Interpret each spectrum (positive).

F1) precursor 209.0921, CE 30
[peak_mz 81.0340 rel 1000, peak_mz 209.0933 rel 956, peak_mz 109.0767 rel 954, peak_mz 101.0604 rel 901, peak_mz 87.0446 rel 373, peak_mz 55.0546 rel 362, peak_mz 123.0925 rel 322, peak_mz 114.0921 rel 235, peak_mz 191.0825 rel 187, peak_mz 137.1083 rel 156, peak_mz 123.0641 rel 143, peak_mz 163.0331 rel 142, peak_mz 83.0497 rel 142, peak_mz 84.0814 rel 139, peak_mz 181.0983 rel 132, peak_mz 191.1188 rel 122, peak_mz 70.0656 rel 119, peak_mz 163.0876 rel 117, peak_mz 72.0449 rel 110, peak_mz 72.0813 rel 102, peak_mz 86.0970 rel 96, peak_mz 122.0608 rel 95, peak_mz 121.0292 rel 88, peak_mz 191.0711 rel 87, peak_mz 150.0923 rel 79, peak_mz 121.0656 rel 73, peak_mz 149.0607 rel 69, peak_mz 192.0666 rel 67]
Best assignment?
Likely formula C10H12N2O3 ([M+H]+, ion C10H13N2O3+). (p = 0.76).
Assigned peaks: 55.0546 C4H7+; 70.0656 C4H8N+; 72.0449 C3H6NO+; 72.0813 C4H10N+; 81.0340 C5H5O+; 83.0497 C5H7O+; 84.0814 C5H10N+; 87.0446 C4H7O2+; 101.0604 C5H9O2+; 109.0767 C6H9N2+; 121.0292 C7H5O2+; 121.0656 C8H9O+; 122.0608 C7H8NO+; 123.0925 C7H11N2+; 137.1083 C8H13N2+; 149.0607 C9H9O2+; 150.0923 C9H12NO+; 163.0876 C9H11N2O+; 181.0983 C9H13N2O2+; 191.0825 C10H11N2O2+; 192.0666 C10H10NO3+; 209.0933 C10H13N2O3+ (precursor)

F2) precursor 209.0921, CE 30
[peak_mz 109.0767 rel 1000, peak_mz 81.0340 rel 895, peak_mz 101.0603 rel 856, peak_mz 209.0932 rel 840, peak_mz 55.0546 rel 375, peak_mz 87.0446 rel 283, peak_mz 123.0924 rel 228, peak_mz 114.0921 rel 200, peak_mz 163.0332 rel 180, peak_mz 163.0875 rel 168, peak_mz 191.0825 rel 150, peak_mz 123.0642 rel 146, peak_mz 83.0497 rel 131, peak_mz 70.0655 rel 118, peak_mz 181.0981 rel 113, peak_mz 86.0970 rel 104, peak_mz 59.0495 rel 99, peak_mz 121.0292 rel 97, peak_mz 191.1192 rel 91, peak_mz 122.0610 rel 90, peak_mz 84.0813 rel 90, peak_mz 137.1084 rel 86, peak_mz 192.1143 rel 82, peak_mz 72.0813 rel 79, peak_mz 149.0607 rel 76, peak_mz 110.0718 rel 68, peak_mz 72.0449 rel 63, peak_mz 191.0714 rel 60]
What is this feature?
Likely formula C10H12N2O3 ([M+H]+, ion C10H13N2O3+). (p = 0.84).
Assigned peaks: 55.0546 C4H7+; 59.0495 C3H7O+; 70.0655 C4H8N+; 72.0449 C3H6NO+; 72.0813 C4H10N+; 81.0340 C5H5O+; 83.0497 C5H7O+; 84.0813 C5H10N+; 87.0446 C4H7O2+; 101.0603 C5H9O2+; 109.0767 C6H9N2+; 121.0292 C7H5O2+; 122.0610 C7H8NO+; 123.0924 C7H11N2+; 137.1084 C8H13N2+; 149.0607 C9H9O2+; 163.0875 C9H11N2O+; 181.0981 C9H13N2O2+; 191.0825 C10H11N2O2+; 209.0932 C10H13N2O3+ (precursor)

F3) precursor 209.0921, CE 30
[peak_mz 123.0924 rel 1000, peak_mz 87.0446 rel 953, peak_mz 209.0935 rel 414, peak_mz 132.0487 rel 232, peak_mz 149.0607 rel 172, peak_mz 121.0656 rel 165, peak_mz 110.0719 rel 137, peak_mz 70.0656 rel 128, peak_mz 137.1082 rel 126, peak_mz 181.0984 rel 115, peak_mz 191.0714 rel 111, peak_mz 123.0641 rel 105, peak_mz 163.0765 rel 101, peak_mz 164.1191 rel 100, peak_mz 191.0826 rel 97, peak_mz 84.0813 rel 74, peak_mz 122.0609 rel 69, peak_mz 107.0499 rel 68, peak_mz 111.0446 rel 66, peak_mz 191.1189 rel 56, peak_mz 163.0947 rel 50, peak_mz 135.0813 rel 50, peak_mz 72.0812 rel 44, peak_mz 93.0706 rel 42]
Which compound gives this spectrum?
The ion is C10H13N2O3+. (p = 0.91).
Assigned peaks: 70.0656 C4H8N+; 72.0812 C4H10N+; 84.0813 C5H10N+; 87.0446 C4H7O2+; 93.0706 C7H9+; 107.0499 C7H7O+; 111.0446 C6H7O2+; 121.0656 C8H9O+; 122.0609 C7H8NO+; 123.0924 C7H11N2+; 135.0813 C9H11O+; 137.1082 C8H13N2+; 149.0607 C9H9O2+; 181.0984 C9H13N2O2+; 191.0826 C10H11N2O2+; 209.0935 C10H13N2O3+ (precursor)

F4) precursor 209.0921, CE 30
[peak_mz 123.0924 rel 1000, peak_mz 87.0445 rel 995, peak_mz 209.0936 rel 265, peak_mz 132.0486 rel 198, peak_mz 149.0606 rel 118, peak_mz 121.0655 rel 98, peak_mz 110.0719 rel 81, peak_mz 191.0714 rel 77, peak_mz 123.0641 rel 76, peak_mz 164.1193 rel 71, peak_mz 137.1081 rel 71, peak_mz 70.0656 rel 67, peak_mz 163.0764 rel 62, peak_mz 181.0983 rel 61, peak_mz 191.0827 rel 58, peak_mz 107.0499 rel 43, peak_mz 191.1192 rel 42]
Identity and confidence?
The ion is C10H13N2O3+. (p = 0.91).
Assigned peaks: 70.0656 C4H8N+; 87.0445 C4H7O2+; 107.0499 C7H7O+; 121.0655 C8H9O+; 123.0924 C7H11N2+; 137.1081 C8H13N2+; 149.0606 C9H9O2+; 181.0983 C9H13N2O2+; 191.0827 C10H11N2O2+; 209.0936 C10H13N2O3+ (precursor)

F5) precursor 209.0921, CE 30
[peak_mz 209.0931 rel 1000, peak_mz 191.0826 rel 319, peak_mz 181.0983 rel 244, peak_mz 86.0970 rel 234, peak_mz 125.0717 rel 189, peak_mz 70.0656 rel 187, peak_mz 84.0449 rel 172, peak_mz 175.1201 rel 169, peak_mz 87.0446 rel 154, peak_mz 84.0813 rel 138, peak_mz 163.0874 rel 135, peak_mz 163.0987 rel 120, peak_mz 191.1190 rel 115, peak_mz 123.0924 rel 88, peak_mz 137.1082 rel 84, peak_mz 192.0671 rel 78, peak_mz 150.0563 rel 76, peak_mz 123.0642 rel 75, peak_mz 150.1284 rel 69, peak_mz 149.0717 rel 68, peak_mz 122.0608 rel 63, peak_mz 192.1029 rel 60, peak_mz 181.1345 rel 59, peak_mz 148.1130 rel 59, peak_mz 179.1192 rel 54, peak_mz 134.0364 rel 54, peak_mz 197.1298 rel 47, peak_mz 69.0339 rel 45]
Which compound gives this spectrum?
Likely formula C10H12N2O3 ([M+H]+, ion C10H13N2O3+). (p = 0.78).
Assigned peaks: 69.0339 C4H5O+; 70.0656 C4H8N+; 84.0449 C4H6NO+; 84.0813 C5H10N+; 87.0446 C4H7O2+; 122.0608 C7H8NO+; 123.0924 C7H11N2+; 125.0717 C6H9N2O+; 134.0364 C8H6O2+•; 137.1082 C8H13N2+; 149.0717 C8H9N2O+; 150.0563 C8H8NO2+; 163.0874 C9H11N2O+; 181.0983 C9H13N2O2+; 191.0826 C10H11N2O2+; 192.0671 C10H10NO3+; 209.0931 C10H13N2O3+ (precursor)

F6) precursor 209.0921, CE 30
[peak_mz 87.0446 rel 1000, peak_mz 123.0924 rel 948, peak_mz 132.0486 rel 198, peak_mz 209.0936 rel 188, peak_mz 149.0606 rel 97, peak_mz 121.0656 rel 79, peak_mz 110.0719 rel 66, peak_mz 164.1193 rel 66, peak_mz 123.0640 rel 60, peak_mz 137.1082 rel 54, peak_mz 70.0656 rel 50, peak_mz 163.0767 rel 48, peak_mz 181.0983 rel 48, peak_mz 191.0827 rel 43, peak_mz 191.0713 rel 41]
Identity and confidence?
The ion is C10H13N2O3+. (p = 0.91).
Assigned peaks: 70.0656 C4H8N+; 87.0446 C4H7O2+; 121.0656 C8H9O+; 123.0924 C7H11N2+; 137.1082 C8H13N2+; 149.0606 C9H9O2+; 181.0983 C9H13N2O2+; 191.0827 C10H11N2O2+; 209.0936 C10H13N2O3+ (precursor)

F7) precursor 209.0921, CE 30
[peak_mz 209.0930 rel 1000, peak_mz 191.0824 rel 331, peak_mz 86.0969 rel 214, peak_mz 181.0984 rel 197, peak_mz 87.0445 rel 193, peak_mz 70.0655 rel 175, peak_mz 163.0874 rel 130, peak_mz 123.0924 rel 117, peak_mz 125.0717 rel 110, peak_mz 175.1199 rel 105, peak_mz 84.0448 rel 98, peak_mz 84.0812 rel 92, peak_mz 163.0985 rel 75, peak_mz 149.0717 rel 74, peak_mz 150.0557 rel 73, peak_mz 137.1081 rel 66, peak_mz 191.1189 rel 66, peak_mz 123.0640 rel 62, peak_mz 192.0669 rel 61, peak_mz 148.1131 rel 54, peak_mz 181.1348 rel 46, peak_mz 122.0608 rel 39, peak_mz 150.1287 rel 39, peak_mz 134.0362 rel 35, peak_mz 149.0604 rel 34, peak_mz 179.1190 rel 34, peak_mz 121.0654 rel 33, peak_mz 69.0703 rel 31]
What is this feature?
Likely formula C10H12N2O3 ([M+H]+, ion C10H13N2O3+). (p = 0.79).
Assigned peaks: 69.0703 C5H9+; 70.0655 C4H8N+; 84.0448 C4H6NO+; 84.0812 C5H10N+; 87.0445 C4H7O2+; 121.0654 C8H9O+; 122.0608 C7H8NO+; 123.0924 C7H11N2+; 125.0717 C6H9N2O+; 134.0362 C8H6O2+•; 137.1081 C8H13N2+; 149.0604 C9H9O2+; 149.0717 C8H9N2O+; 150.0557 C8H8NO2+; 163.0874 C9H11N2O+; 181.0984 C9H13N2O2+; 191.0824 C10H11N2O2+; 192.0669 C10H10NO3+; 209.0930 C10H13N2O3+ (precursor)

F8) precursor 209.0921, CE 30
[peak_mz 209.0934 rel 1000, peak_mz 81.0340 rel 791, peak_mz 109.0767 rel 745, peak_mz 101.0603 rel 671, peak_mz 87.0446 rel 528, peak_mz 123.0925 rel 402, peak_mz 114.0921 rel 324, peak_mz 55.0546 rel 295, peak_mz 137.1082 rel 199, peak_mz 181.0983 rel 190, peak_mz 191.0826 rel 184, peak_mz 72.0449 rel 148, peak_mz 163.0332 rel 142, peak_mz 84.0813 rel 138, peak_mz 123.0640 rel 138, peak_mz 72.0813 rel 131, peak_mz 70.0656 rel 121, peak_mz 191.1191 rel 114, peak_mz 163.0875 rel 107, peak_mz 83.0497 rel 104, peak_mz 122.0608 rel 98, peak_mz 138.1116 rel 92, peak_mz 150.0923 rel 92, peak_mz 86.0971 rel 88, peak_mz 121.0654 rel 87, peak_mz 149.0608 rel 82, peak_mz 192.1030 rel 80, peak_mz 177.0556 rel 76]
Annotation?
Likely formula C10H12N2O3 ([M+H]+, ion C10H13N2O3+). (p = 0.75).
Assigned peaks: 55.0546 C4H7+; 70.0656 C4H8N+; 72.0449 C3H6NO+; 72.0813 C4H10N+; 81.0340 C5H5O+; 83.0497 C5H7O+; 84.0813 C5H10N+; 87.0446 C4H7O2+; 101.0603 C5H9O2+; 109.0767 C6H9N2+; 121.0654 C8H9O+; 122.0608 C7H8NO+; 123.0925 C7H11N2+; 137.1082 C8H13N2+; 149.0608 C9H9O2+; 150.0923 C9H12NO+; 163.0875 C9H11N2O+; 181.0983 C9H13N2O2+; 191.0826 C10H11N2O2+; 209.0934 C10H13N2O3+ (precursor)

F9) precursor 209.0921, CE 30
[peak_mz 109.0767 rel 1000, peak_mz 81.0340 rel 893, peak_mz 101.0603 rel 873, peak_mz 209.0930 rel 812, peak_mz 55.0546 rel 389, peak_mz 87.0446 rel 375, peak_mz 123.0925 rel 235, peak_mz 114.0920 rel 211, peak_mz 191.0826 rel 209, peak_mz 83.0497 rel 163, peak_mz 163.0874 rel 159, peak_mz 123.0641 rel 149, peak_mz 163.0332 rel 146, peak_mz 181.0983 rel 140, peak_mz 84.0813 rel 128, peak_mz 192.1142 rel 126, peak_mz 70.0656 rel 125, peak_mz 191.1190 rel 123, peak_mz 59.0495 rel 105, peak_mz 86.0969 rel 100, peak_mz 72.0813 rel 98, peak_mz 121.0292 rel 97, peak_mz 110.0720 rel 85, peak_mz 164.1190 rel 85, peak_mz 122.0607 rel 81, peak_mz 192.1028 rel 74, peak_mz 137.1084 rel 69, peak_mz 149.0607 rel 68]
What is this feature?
Likely formula C10H12N2O3 ([M+H]+, ion C10H13N2O3+). (p = 0.84).
Assigned peaks: 55.0546 C4H7+; 59.0495 C3H7O+; 70.0656 C4H8N+; 72.0813 C4H10N+; 81.0340 C5H5O+; 83.0497 C5H7O+; 84.0813 C5H10N+; 87.0446 C4H7O2+; 101.0603 C5H9O2+; 109.0767 C6H9N2+; 121.0292 C7H5O2+; 122.0607 C7H8NO+; 123.0925 C7H11N2+; 137.1084 C8H13N2+; 149.0607 C9H9O2+; 163.0874 C9H11N2O+; 181.0983 C9H13N2O2+; 191.0826 C10H11N2O2+; 209.0930 C10H13N2O3+ (precursor)

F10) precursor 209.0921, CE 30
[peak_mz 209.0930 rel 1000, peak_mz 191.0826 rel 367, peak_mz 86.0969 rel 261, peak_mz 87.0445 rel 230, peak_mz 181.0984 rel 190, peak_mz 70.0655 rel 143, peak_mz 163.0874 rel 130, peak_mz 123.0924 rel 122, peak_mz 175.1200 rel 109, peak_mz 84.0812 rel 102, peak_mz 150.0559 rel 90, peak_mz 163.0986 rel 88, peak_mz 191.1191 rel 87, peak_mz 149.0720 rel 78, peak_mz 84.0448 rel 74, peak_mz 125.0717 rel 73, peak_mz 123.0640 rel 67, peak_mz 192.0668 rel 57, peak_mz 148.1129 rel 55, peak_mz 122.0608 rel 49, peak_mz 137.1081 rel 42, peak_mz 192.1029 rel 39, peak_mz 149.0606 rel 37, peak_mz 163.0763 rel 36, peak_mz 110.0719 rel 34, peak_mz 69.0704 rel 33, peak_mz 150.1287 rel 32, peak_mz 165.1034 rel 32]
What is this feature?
Likely formula C10H12N2O3 ([M+H]+, ion C10H13N2O3+). (p = 0.80).
Assigned peaks: 69.0704 C5H9+; 70.0655 C4H8N+; 84.0448 C4H6NO+; 84.0812 C5H10N+; 87.0445 C4H7O2+; 122.0608 C7H8NO+; 123.0924 C7H11N2+; 125.0717 C6H9N2O+; 137.1081 C8H13N2+; 149.0606 C9H9O2+; 149.0720 C8H9N2O+; 150.0559 C8H8NO2+; 163.0874 C9H11N2O+; 165.1034 C9H13N2O+; 181.0984 C9H13N2O2+; 191.0826 C10H11N2O2+; 192.0668 C10H10NO3+; 209.0930 C10H13N2O3+ (precursor)

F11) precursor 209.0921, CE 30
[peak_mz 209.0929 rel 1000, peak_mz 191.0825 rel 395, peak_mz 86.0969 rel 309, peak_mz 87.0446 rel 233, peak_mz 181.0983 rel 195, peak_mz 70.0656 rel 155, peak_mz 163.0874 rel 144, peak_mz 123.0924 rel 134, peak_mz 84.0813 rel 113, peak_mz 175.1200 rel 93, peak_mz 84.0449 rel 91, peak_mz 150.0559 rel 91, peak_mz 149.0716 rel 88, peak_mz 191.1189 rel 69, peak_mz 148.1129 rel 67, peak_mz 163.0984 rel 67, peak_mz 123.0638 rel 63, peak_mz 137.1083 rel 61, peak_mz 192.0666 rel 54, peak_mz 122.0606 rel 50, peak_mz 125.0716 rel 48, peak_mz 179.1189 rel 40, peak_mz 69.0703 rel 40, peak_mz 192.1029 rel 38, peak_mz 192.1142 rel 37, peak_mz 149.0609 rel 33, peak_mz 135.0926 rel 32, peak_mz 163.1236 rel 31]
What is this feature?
Likely formula C10H12N2O3 ([M+H]+, ion C10H13N2O3+). (p = 0.80).
Assigned peaks: 69.0703 C5H9+; 70.0656 C4H8N+; 84.0449 C4H6NO+; 84.0813 C5H10N+; 87.0446 C4H7O2+; 122.0606 C7H8NO+; 123.0924 C7H11N2+; 125.0716 C6H9N2O+; 135.0926 C8H11N2+; 137.1083 C8H13N2+; 149.0609 C9H9O2+; 149.0716 C8H9N2O+; 150.0559 C8H8NO2+; 163.0874 C9H11N2O+; 181.0983 C9H13N2O2+; 191.0825 C10H11N2O2+; 192.0666 C10H10NO3+; 209.0929 C10H13N2O3+ (precursor)

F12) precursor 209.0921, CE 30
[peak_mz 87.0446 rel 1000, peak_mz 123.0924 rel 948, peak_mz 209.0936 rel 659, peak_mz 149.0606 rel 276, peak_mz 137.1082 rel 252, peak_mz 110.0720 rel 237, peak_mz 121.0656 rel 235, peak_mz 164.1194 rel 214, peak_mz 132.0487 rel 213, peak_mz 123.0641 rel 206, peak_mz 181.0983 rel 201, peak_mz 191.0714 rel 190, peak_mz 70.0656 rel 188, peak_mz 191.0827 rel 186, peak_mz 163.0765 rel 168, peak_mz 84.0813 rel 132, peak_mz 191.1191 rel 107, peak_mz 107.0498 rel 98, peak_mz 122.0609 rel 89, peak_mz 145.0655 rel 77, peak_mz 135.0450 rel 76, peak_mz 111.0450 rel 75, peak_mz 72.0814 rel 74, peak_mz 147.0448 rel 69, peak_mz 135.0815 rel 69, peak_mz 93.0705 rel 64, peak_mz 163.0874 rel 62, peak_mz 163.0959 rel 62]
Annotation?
The ion is C10H13N2O3+. (p = 0.91).
Assigned peaks: 70.0656 C4H8N+; 72.0814 C4H10N+; 84.0813 C5H10N+; 87.0446 C4H7O2+; 93.0705 C7H9+; 107.0498 C7H7O+; 111.0450 C6H7O2+; 121.0656 C8H9O+; 122.0609 C7H8NO+; 123.0924 C7H11N2+; 135.0450 C8H7O2+; 135.0815 C9H11O+; 137.1082 C8H13N2+; 147.0448 C9H7O2+; 149.0606 C9H9O2+; 163.0874 C9H11N2O+; 181.0983 C9H13N2O2+; 191.0827 C10H11N2O2+; 209.0936 C10H13N2O3+ (precursor)

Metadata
Acquired on: Thermo Orbitrap Exploris 480
Preparation in this study: Lyophilized feces extracted with ice-cold 50% methanol, bead homogenized, filtered, C18 SPE in 96-well plate, reconstituted in 2% acetonitrile; reversed-phase CORTECS T3 UPLC, Exploris 480 positive PRM.
Extract: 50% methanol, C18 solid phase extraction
Clinical group: ME/CFS patient
Material: feces
Sample: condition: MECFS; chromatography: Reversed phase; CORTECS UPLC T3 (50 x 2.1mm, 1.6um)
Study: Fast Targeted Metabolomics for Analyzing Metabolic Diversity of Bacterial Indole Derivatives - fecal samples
